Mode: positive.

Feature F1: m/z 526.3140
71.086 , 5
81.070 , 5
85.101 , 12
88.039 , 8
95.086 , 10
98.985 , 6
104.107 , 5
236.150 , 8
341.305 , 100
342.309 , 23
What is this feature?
Composition C24H49NO9P+; not identified further. (p = 0.98). tR 798 s.
Assigned peaks: 71.086 C5H11+ | 81.070 C6H9+ | 85.101 C6H13+ | 88.039 C3H6NO2+ | 95.086 C7H11+ | 98.985 H4O4P+ | 104.107 C5H14NO+ | 236.150 C10H22NO5+ | 341.305 C21H41O3+

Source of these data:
Organism or sample type: Orbicella faveolata
Instrument: impact II
Preparation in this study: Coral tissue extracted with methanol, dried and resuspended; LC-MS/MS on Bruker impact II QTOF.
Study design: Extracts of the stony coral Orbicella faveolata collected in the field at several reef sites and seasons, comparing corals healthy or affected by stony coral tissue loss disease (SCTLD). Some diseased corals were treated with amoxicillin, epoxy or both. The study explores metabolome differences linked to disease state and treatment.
This injection: time: Winter; material: coral tissue extract; health: healthy (SCTLD absent); setting: Looe
Dataset: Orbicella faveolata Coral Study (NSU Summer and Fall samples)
